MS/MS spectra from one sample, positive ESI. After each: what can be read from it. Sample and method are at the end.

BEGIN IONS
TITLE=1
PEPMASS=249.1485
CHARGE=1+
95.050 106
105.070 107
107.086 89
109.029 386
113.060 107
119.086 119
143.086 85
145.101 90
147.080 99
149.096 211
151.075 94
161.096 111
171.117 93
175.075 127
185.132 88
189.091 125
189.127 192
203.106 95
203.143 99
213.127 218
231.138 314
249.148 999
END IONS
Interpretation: Ion formula C15H21O3+; adduct and structure open. (p = 1.00). Retention 6.7 min.
Assigned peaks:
95.050 C6H7O+
105.070 C8H9+
107.086 C8H11+
109.029 C6H5O2+
113.060 C6H9O2+
119.086 C9H11+
143.086 C11H11+
147.080 C10H11O+
149.096 C10H13O+
151.075 C9H11O2+ (C6H10O lost)
161.096 C11H13O+ (C4H8O2 lost)
171.117 C13H15+ (C2H6O3 lost)
175.075 C11H11O2+ (C4H10O lost)
185.132 C14H17+ (CH2O2 + H2O lost)
189.091 C12H13O2+ (C3H8O lost)
189.127 C13H17O+ (C2H4O2 lost)
203.106 C13H15O2+ (C2H6O lost)
203.143 C14H19O+ (CH2O2 lost)
213.127 C15H17O+ (2 H2O lost)
231.138 C15H19O2+ (H2O lost)
249.148 C15H21O3+ precursor

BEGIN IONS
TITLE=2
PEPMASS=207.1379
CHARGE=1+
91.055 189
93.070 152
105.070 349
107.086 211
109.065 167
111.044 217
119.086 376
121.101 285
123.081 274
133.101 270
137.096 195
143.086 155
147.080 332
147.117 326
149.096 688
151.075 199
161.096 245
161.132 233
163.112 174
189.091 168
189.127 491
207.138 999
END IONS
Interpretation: Ion formula C13H19O2+; adduct and structure open. (p = 1.00). Retention 6.5 min.
Assigned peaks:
91.055 C7H7+
93.070 C7H9+
105.070 C8H9+
107.086 C8H11+
109.065 C7H9O+ (C6H10O lost)
111.044 C6H7O2+ (C7H12 lost)
119.086 C9H11+ (C4H8O2 lost)
137.096 C9H13O+ (C4H6O lost)
143.086 C11H11+ (C2H8O2 lost)
147.080 C10H11O+ (C3H8O lost)
147.117 C11H15+ (C2H4O2 lost)
149.096 C10H13O+ (C3H6O lost)
151.075 C9H11O2+ (C4H8 lost)
161.096 C11H13O+ (C2H6O lost)
161.132 C12H17+ (CH2O2 lost)
163.112 C11H15O+ (C2H4O lost)
189.127 C13H17O+ (H2O lost)
207.138 C13H19O2+ precursor

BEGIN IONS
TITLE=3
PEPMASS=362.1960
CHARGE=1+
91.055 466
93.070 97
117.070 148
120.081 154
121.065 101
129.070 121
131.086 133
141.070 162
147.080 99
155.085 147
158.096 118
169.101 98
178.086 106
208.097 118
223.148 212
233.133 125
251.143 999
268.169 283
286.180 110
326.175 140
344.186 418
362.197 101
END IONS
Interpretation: Ion formula C20H28NO5+; adduct and structure open. (p = 1.00). Retention 6.7 min.
Assigned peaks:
91.055 C7H7+
93.070 C7H9+
117.070 C9H9+
120.081 C8H10N+
121.065 C8H9O+
129.070 C10H9+
141.070 C11H9+
147.080 C10H11O+
155.085 C12H11+
158.096 C11H12N+
169.101 C13H13+
178.086 C10H12NO2+
208.097 C11H14NO3+
223.148 C17H19+
233.133 C18H17+
251.143 C18H19O+
268.169 C18H22NO+ (C2H6O4 lost)
286.180 C18H24NO2+ (C2H4O3 lost)
326.175 C20H24NO3+ (2 H2O lost)
344.186 C20H26NO4+ (H2O lost)
362.197 C20H28NO5+ precursor

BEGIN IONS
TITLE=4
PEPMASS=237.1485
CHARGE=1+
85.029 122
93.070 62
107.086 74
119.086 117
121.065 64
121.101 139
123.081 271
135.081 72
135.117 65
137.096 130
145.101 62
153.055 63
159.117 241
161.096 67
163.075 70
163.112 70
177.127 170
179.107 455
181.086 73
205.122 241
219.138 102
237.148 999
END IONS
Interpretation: C14H21O3+; most likely C14H20O3 as [M+H]+. No structure assigned. (p = 0.77). Retention 6.7 min.
Assigned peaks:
85.029 C4H5O2+
93.070 C7H9+
107.086 C8H11+
119.086 C9H11+
121.065 C8H9O+
135.117 C10H15+
137.096 C9H13O+
153.055 C8H9O3+ (C6H12 lost)
159.117 C12H15+ (C2H6O3 lost)
161.096 C11H13O+ (C3H8O2 lost)
163.075 C10H11O2+ (C4H10O lost)
163.112 C11H15O+ (C3H6O2 lost)
177.127 C12H17O+ (C2H4O2 lost)
179.107 C11H15O2+ (C3H6O lost)
181.086 C10H13O3+ (C4H8 lost)
205.122 C13H17O2+ (CH4O lost)
219.138 C14H19O2+ (H2O lost)
237.148 C14H21O3+ precursor
Possible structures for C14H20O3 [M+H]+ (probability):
CC(=O)C=C(C)C12OOC(C=C1C)CC2(C)C: 13%
CC(=O)C=C(C)C12OC1(C)C1OC1CC2(C)C: 5%
CC(=O)C=CC12OC1(C)C1(CCC2(C)C)CO1: 3%
not listed: 79%

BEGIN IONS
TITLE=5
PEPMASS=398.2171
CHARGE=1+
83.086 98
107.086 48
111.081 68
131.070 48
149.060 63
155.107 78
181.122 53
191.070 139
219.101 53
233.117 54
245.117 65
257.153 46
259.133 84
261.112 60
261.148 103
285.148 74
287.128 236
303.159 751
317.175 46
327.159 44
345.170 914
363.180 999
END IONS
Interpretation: C20H32NO7+; most likely C20H28O7 as [M+NH4]+. No structure assigned. (p = 0.97). Retention 6.6 min.
Assigned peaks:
83.086 C6H11+
107.086 C8H11+
111.081 C7H11O+
131.070 C6H11O3+
149.060 C9H9O2+
155.107 C9H15O2+
181.122 C11H17O2+
191.070 C11H11O3+
219.101 C13H15O3+
233.117 C14H17O3+
257.153 C17H21O2+
261.148 C16H21O3+
285.148 C18H21O3+
287.128 C17H19O4+
303.159 C18H23O4+ (C2H9NO3 lost)
317.175 C19H25O4+ (CH7NO3 lost)
327.159 C20H23O4+ (H9NO3 lost)
345.170 C20H25O5+ (2 H2O + NH3 lost)
363.180 C20H27O6+ (H2O + NH3 lost)

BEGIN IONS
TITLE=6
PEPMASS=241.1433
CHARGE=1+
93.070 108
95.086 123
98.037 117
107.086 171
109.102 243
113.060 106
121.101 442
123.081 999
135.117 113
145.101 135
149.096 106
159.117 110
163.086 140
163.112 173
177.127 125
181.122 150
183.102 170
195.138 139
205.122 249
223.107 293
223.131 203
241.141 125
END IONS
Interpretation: C13H21O4+; most likely C13H20O4 as [M+H]+. No structure assigned. (p = 0.77). Retention 6.6 min.
Assigned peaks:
93.070 C7H9+
95.086 C7H11+
107.086 C8H11+
109.102 C8H13+
113.060 C6H9O2+
135.117 C10H15+
149.096 C10H13O+ (C3H8O3 lost)
159.117 C12H15+ (CH6O4 lost)
163.112 C11H15O+ (C2H6O3 lost)
177.127 C12H17O+ (CH2O2 + H2O lost)
181.122 C11H17O2+ (C2H4O2 lost)
183.102 C10H15O3+ (C3H6O lost)
195.138 C12H19O2+ (CH2O2 lost)
205.122 C13H17O2+ (2 H2O lost)
241.141 C13H21O4+ precursor

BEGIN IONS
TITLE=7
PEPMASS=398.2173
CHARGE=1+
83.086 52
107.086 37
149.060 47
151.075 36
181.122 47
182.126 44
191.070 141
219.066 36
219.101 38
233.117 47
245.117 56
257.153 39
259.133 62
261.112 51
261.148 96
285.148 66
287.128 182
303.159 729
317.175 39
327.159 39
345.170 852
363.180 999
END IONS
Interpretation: C20H32NO7+; most likely C20H28O7 as [M+NH4]+. No structure assigned. (p = 0.98). Retention 6.7 min.
Assigned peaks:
83.086 C6H11+
149.060 C9H9O2+
181.122 C11H17O2+
191.070 C11H11O3+
233.117 C14H17O3+
261.148 C16H21O3+
285.148 C18H21O3+
287.128 C17H19O4+
303.159 C18H23O4+ (C2H9NO3 lost)
345.170 C20H25O5+ (2 H2O + NH3 lost)
363.180 C20H27O6+ (H2O + NH3 lost)

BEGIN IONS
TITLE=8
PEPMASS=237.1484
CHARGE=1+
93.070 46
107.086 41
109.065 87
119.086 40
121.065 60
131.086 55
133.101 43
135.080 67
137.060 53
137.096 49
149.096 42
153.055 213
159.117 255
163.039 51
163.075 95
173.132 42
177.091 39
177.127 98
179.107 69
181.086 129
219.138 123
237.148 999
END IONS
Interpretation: C14H21O3+; most likely C14H20O3 as [M+H]+. No structure assigned. (p = 0.88). Retention 6.6 min.
Assigned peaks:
93.070 C7H9+
107.086 C8H11+
109.065 C7H9O+
119.086 C9H11+
121.065 C8H9O+
137.060 C8H9O2+
137.096 C9H13O+
149.096 C10H13O+ (C4H8O2 lost)
153.055 C8H9O3+ (C6H12 lost)
159.117 C12H15+ (C2H6O3 lost)
163.075 C10H11O2+ (C4H10O lost)
173.132 C13H17+ (CH2O2 + H2O lost)
177.091 C11H13O2+ (C3H8O lost)
177.127 C12H17O+ (C2H4O2 lost)
179.107 C11H15O2+ (C3H6O lost)
181.086 C10H13O3+ (C4H8 lost)
219.138 C14H19O2+ (H2O lost)
237.148 C14H21O3+ precursor

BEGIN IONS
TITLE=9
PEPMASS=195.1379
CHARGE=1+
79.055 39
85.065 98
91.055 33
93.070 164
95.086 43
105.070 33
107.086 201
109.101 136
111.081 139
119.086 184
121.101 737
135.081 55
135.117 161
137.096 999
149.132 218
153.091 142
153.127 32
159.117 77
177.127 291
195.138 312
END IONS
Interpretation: Ion formula C12H19O2+; adduct and structure open. (p = 1.00). Retention 6.6 min.
Assigned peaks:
85.065 C5H9O+
93.070 C7H9+
95.086 C7H11+
107.086 C8H11+ (C4H8O2 lost)
109.101 C8H13+ (C4H6O2 lost)
111.081 C7H11O+ (C5H8O lost)
119.086 C9H11+ (C3H8O2 lost)
135.117 C10H15+ (C2H4O2 lost)
137.096 C9H13O+ (C3H6O lost)
149.132 C11H17+ (CH2O2 lost)
153.091 C9H13O2+ (C3H6 lost)
159.117 C12H15+ (2 H2O lost)
177.127 C12H17O+ (H2O lost)
195.138 C12H19O2+ precursor

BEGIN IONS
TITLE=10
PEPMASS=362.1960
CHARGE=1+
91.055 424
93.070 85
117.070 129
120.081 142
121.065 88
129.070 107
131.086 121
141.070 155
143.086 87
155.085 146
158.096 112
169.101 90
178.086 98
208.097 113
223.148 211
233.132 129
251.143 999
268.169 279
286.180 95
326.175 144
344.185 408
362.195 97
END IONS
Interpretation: Ion formula C20H28NO5+; adduct and structure open. (p = 1.00). Retention 6.5 min.
Assigned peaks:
91.055 C7H7+
93.070 C7H9+
117.070 C9H9+
120.081 C8H10N+
121.065 C8H9O+
129.070 C10H9+
141.070 C11H9+
143.086 C11H11+
155.085 C12H11+
158.096 C11H12N+
169.101 C13H13+
178.086 C10H12NO2+
208.097 C11H14NO3+
223.148 C17H19+
233.132 C18H17+
251.143 C18H19O+
268.169 C18H22NO+ (C2H6O4 lost)
286.180 C18H24NO2+ (C2H4O3 lost)
326.175 C20H24NO3+ (2 H2O lost)
344.185 C20H26NO4+ (H2O lost)
362.195 C20H28NO5+ precursor

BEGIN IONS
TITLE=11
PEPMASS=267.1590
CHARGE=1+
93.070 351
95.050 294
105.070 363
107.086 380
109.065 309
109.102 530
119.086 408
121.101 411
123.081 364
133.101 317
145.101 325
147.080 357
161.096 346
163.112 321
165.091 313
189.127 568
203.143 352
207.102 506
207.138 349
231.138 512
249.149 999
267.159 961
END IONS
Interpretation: Ion formula C15H23O4+; adduct and structure open. (p = 1.00). Retention 6.6 min.
Assigned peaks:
93.070 C7H9+
95.050 C6H7O+
105.070 C8H9+
107.086 C8H11+
109.065 C7H9O+
109.102 C8H13+
119.086 C9H11+
147.080 C10H11O+
161.096 C11H13O+
163.112 C11H15O+
165.091 C10H13O2+
189.127 C13H17O+ (C2H6O3 lost)
203.143 C14H19O+ (CH2O2 + H2O lost)
207.102 C12H15O3+ (C3H8O lost)
207.138 C13H19O2+ (C2H4O2 lost)
231.138 C15H19O2+ (2 H2O lost)
249.149 C15H21O3+ (H2O lost)
267.159 C15H23O4+ precursor

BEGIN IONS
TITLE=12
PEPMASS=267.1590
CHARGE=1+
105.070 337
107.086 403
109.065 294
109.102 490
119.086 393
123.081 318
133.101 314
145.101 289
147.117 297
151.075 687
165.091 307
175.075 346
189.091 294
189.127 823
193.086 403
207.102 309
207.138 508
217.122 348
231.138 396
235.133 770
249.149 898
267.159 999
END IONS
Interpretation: Ion formula C15H23O4+; adduct and structure open. (p = 1.00). Retention 6.7 min.
Assigned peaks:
105.070 C8H9+
107.086 C8H11+
109.065 C7H9O+
109.102 C8H13+
119.086 C9H11+
147.117 C11H15+
151.075 C9H11O2+
165.091 C10H13O2+
189.091 C12H13O2+ (C3H10O2 lost)
189.127 C13H17O+ (C2H6O3 lost)
193.086 C11H13O3+ (C4H10O lost)
207.102 C12H15O3+ (C3H8O lost)
207.138 C13H19O2+ (C2H4O2 lost)
217.122 C14H17O2+ (CH6O2 lost)
231.138 C15H19O2+ (2 H2O lost)
235.133 C14H19O3+ (CH4O lost)
249.149 C15H21O3+ (H2O lost)
267.159 C15H23O4+ precursor

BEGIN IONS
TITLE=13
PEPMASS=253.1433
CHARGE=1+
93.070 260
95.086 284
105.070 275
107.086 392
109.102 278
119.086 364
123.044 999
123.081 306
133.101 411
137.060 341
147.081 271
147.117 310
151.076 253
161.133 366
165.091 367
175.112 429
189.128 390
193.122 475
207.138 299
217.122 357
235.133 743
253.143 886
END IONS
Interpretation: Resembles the [M+H-H2O]+ spectrum of artemisinin (CC1CCC2C(C)C(=O)OC3OC4(C)CCC1C32OO4, m/z 265.1434); the precursor differs by -C. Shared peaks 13, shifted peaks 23. Ion formula C14H21O4+. Treat the relationship as a lead only. Retention 6.7 min.
Assigned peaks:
93.070 C7H9+
95.086 C7H11+
105.070 C8H9+
107.086 C8H11+
109.102 C8H13+
119.086 C9H11+
147.081 C10H11O+
147.117 C11H15+
151.076 C9H11O2+
161.133 C12H17+ (C2H4O4 lost)
165.091 C10H13O2+ (C4H8O2 lost)
175.112 C12H15O+ (C2H6O3 lost)
189.128 C13H17O+ (CH2O2 + H2O lost)
193.122 C12H17O2+ (C2H4O2 lost)
207.138 C13H19O2+ (CH2O2 lost)
217.122 C14H17O2+ (2 H2O lost)
235.133 C14H19O3+ (H2O lost)
253.143 C14H21O4+ precursor

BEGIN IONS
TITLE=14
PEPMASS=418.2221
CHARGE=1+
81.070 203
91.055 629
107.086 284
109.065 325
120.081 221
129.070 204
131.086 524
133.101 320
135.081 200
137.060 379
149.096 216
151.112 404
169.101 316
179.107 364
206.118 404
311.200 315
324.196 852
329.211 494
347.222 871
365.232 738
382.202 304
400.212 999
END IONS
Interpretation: Ion formula C23H32NO6+; adduct and structure open. (p = 0.98). Retention 6.7 min.
Assigned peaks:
81.070 C6H9+
91.055 C7H7+
107.086 C8H11+
109.065 C7H9O+
120.081 C8H10N+
129.070 C10H9+
137.060 C8H9O2+
149.096 C10H13O+
151.112 C10H15O+
169.101 C13H13+
179.107 C11H15O2+
206.118 C12H16NO2+
311.200 C21H27O2+
324.196 C21H26NO2+ (C2H6O4 lost)
329.211 C21H29O3+ (C2H3NO3 lost)
347.222 C21H31O4+ (C2HNO2 lost)
382.202 C23H28NO4+ (2 H2O lost)
400.212 C23H30NO5+ (H2O lost)

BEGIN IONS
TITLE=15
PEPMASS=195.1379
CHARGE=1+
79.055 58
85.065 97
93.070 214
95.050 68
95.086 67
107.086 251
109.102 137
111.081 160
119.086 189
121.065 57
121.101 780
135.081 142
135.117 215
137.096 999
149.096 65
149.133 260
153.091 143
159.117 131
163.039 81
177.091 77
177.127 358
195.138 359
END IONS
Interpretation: Ion formula C12H19O2+; adduct and structure open. (p = 1.00). Retention 6.7 min.
Assigned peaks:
79.055 C6H7+
85.065 C5H9O+
93.070 C7H9+
95.050 C6H7O+
95.086 C7H11+
107.086 C8H11+ (C4H8O2 lost)
109.102 C8H13+ (C4H6O2 lost)
111.081 C7H11O+ (C5H8O lost)
119.086 C9H11+ (C3H8O2 lost)
121.065 C8H9O+ (C4H10O lost)
135.117 C10H15+ (C2H4O2 lost)
137.096 C9H13O+ (C3H6O lost)
149.096 C10H13O+ (C2H6O lost)
149.133 C11H17+ (CH2O2 lost)
153.091 C9H13O2+ (C3H6 lost)
159.117 C12H15+ (2 H2O lost)
177.127 C12H17O+ (H2O lost)
195.138 C12H19O2+ precursor

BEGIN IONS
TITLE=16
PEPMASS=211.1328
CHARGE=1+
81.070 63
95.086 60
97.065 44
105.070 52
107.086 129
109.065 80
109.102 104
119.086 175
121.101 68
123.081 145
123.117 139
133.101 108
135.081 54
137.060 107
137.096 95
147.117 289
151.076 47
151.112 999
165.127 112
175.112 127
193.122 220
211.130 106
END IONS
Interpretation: C12H19O3+; most likely C12H18O3 as [M+H]+. No structure assigned. (p = 0.86). Retention 6.7 min.
Assigned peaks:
81.070 C6H9+
95.086 C7H11+
97.065 C6H9O+
105.070 C8H9+
107.086 C8H11+
109.065 C7H9O+
109.102 C8H13+
119.086 C9H11+ (C3H8O3 lost)
123.117 C9H15+ (C3H4O3 lost)
137.060 C8H9O2+ (C4H10O lost)
137.096 C9H13O+ (C3H6O2 lost)
147.117 C11H15+ (CH2O2 + H2O lost)
151.076 C9H11O2+ (C3H8O lost)
151.112 C10H15O+ (C2H4O2 lost)
165.127 C11H17O+ (CH2O2 lost)
175.112 C12H15O+ (2 H2O lost)
193.122 C12H17O2+ (H2O lost)

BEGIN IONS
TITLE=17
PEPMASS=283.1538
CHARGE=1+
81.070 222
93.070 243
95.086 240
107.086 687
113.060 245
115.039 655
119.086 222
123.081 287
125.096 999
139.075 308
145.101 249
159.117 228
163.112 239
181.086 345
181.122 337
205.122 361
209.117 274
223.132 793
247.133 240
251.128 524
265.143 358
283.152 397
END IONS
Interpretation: C15H23O5+; most likely C15H22O5 as [M+H]+. No structure assigned. (p = 0.76). Retention 6.5 min.
Assigned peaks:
81.070 C6H9+
93.070 C7H9+
95.086 C7H11+
107.086 C8H11+
113.060 C6H9O2+
115.039 C5H7O3+
119.086 C9H11+
125.096 C8H13O+
139.075 C8H11O2+
159.117 C12H15+
163.112 C11H15O+
181.086 C10H13O3+
181.122 C11H17O2+
205.122 C13H17O2+ (C2H6O3 lost)
209.117 C12H17O3+ (C3H6O2 lost)
223.132 C13H19O3+ (C2H4O2 lost)
247.133 C15H19O3+ (2 H2O lost)
251.128 C14H19O4+ (CH4O lost)
265.143 C15H21O4+ (H2O lost)
283.152 C15H23O5+ precursor

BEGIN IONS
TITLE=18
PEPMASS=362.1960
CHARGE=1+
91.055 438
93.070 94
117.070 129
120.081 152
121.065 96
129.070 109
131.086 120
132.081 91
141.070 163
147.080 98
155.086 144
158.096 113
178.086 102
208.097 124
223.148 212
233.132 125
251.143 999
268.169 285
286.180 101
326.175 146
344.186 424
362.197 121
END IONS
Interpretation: Ion formula C20H28NO5+; adduct and structure open. (p = 1.00). Retention 6.6 min.
Assigned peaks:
91.055 C7H7+
93.070 C7H9+
117.070 C9H9+
120.081 C8H10N+
121.065 C8H9O+
129.070 C10H9+
132.081 C9H10N+
141.070 C11H9+
147.080 C10H11O+
155.086 C12H11+
158.096 C11H12N+
178.086 C10H12NO2+
208.097 C11H14NO3+
223.148 C17H19+
233.132 C18H17+
251.143 C18H19O+
268.169 C18H22NO+ (C2H6O4 lost)
286.180 C18H24NO2+ (C2H4O3 lost)
326.175 C20H24NO3+ (2 H2O lost)
344.186 C20H26NO4+ (H2O lost)
362.197 C20H28NO5+ precursor

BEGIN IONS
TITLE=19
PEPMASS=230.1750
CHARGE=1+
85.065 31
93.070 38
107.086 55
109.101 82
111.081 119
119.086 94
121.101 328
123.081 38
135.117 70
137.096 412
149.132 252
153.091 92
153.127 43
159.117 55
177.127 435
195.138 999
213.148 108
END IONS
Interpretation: C12H24NO3+; most likely C12H20O3 as [M+NH4]+. No structure assigned. Class: Lactones. (p = 0.97). Retention 6.6 min.
Assigned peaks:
107.086 C8H11+
109.101 C8H13+
111.081 C7H11O+
119.086 C9H11+
135.117 C10H15+ (C2H9NO3 lost)
137.096 C9H13O+ (C3H11NO2 lost)
149.132 C11H17+ (CH7NO3 lost)
153.091 C9H13O2+ (C3H11NO lost)
153.127 C10H17O+ (C2H7NO2 lost)
159.117 C12H15+ (H9NO3 lost)
177.127 C12H17O+ (2 H2O + NH3 lost)
195.138 C12H19O2+ (H2O + NH3 lost)
213.148 C12H21O3+ (NH3 lost)

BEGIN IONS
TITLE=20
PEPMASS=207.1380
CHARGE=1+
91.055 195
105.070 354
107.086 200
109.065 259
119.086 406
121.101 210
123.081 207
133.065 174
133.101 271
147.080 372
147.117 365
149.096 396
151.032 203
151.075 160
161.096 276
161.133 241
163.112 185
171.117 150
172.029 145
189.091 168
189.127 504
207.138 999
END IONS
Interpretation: Ion formula C13H19O2+; adduct and structure open. (p = 1.00). Retention 6.7 min.
Assigned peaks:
91.055 C7H7+
105.070 C8H9+
107.086 C8H11+
109.065 C7H9O+ (C6H10O lost)
119.086 C9H11+ (C4H8O2 lost)
133.065 C9H9O+ (C4H10O lost)
147.080 C10H11O+ (C3H8O lost)
147.117 C11H15+ (C2H4O2 lost)
149.096 C10H13O+ (C3H6O lost)
151.075 C9H11O2+ (C4H8 lost)
161.096 C11H13O+ (C2H6O lost)
161.133 C12H17+ (CH2O2 lost)
163.112 C11H15O+ (C2H4O lost)
171.117 C13H15+ (2 H2O lost)
189.127 C13H17O+ (H2O lost)
207.138 C13H19O2+ precursor

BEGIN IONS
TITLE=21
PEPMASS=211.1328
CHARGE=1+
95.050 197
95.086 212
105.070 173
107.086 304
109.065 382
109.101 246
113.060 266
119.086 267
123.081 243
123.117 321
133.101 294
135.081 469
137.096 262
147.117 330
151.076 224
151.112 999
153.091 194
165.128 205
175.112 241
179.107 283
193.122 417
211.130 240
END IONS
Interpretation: C12H19O3+; most likely C12H18O3 as [M+H]+. No structure assigned. (p = 0.78). Retention 6.5 min.
Assigned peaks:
95.050 C6H7O+
95.086 C7H11+
105.070 C8H9+
107.086 C8H11+
109.065 C7H9O+
109.101 C8H13+
113.060 C6H9O2+ (C6H10O lost)
119.086 C9H11+ (C3H8O3 lost)
123.117 C9H15+ (C3H4O3 lost)
137.096 C9H13O+ (C3H6O2 lost)
147.117 C11H15+ (CH2O2 + H2O lost)
151.076 C9H11O2+ (C3H8O lost)
151.112 C10H15O+ (C2H4O2 lost)
153.091 C9H13O2+ (C3H6O lost)
165.128 C11H17O+ (CH2O2 lost)
175.112 C12H15O+ (2 H2O lost)
179.107 C11H15O2+ (CH4O lost)
193.122 C12H17O2+ (H2O lost)

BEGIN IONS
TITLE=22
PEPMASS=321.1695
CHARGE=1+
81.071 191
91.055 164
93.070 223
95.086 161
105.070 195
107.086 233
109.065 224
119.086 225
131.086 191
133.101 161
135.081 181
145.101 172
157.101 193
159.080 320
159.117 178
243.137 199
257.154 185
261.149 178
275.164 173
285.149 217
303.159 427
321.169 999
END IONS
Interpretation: Ion formula C18H25O5+; adduct and structure open. (p = 0.99). Retention 6.6 min.
Assigned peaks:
81.071 C6H9+
91.055 C7H7+
93.070 C7H9+
95.086 C7H11+
105.070 C8H9+
107.086 C8H11+
109.065 C7H9O+
119.086 C9H11+
157.101 C12H13+
159.080 C11H11O+
159.117 C12H15+
243.137 C16H19O2+ (C2H6O3 lost)
257.154 C17H21O2+ (CH2O2 + H2O lost)
261.149 C16H21O3+ (C2H4O2 lost)
275.164 C17H23O3+ (CH2O2 lost)
285.149 C18H21O3+ (2 H2O lost)
303.159 C18H23O4+ (H2O lost)
321.169 C18H25O5+ precursor

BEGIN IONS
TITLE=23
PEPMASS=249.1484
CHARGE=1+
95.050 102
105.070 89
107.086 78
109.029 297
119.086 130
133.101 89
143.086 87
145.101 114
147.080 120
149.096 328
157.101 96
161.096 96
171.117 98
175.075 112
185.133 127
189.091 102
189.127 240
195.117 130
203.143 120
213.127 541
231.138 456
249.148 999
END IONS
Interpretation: Ion formula C15H21O3+; adduct and structure open. (p = 1.00). Retention 6.6 min.
Assigned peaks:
95.050 C6H7O+
105.070 C8H9+
107.086 C8H11+
109.029 C6H5O2+
119.086 C9H11+
143.086 C11H11+
147.080 C10H11O+
149.096 C10H13O+
157.101 C12H13+ (C3H8O3 lost)
161.096 C11H13O+ (C4H8O2 lost)
171.117 C13H15+ (C2H6O3 lost)
175.075 C11H11O2+ (C4H10O lost)
185.133 C14H17+ (CH2O2 + H2O lost)
189.091 C12H13O2+ (C3H8O lost)
189.127 C13H17O+ (C2H4O2 lost)
195.117 C15H15+ (3 H2O lost)
203.143 C14H19O+ (CH2O2 lost)
213.127 C15H17O+ (2 H2O lost)
231.138 C15H19O2+ (H2O lost)
249.148 C15H21O3+ precursor

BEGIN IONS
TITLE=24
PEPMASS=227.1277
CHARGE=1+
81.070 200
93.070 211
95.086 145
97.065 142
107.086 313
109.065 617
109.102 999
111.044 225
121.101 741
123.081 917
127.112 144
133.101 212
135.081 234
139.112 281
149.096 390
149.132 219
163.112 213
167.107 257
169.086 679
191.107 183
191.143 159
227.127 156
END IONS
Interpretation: Ion formula C12H19O4+; adduct and structure open. (p = 1.00). Retention 6.6 min.
Assigned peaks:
81.070 C6H9+
93.070 C7H9+
95.086 C7H11+
97.065 C6H9O+
107.086 C8H11+
109.065 C7H9O+
109.102 C8H13+
111.044 C6H7O2+
127.112 C8H15O+
139.112 C9H15O+ (C3H4O3 lost)
149.096 C10H13O+ (C2H6O3 lost)
149.132 C11H17+ (CH2O4 lost)
163.112 C11H15O+ (CH2O2 + H2O lost)
167.107 C10H15O2+ (C2H4O2 lost)
169.086 C9H13O3+ (C3H6O lost)
191.107 C12H15O2+ (2 H2O lost)
227.127 C12H19O4+ precursor

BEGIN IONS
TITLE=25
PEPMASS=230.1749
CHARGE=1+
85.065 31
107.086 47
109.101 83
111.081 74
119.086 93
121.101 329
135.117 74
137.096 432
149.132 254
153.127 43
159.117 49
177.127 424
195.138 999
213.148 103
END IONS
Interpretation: C12H24NO3+; most likely C12H20O3 as [M+NH4]+. No structure assigned. Class: Lactones. (p = 0.97). Retention 6.7 min.
Assigned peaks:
107.086 C8H11+
109.101 C8H13+
111.081 C7H11O+
119.086 C9H11+
135.117 C10H15+ (C2H9NO3 lost)
137.096 C9H13O+ (C3H11NO2 lost)
149.132 C11H17+ (CH7NO3 lost)
153.127 C10H17O+ (C2H7NO2 lost)
159.117 C12H15+ (H9NO3 lost)
177.127 C12H17O+ (2 H2O + NH3 lost)
195.138 C12H19O2+ (H2O + NH3 lost)
213.148 C12H21O3+ (NH3 lost)

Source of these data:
Source given for the study: environmental samples
Instrument: Q Exactive
Study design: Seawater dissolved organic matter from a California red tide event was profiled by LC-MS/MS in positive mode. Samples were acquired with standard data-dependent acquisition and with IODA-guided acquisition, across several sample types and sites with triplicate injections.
Method: DDA acquisition, positive mode
Material: seawater dissolved organic matter
Dataset: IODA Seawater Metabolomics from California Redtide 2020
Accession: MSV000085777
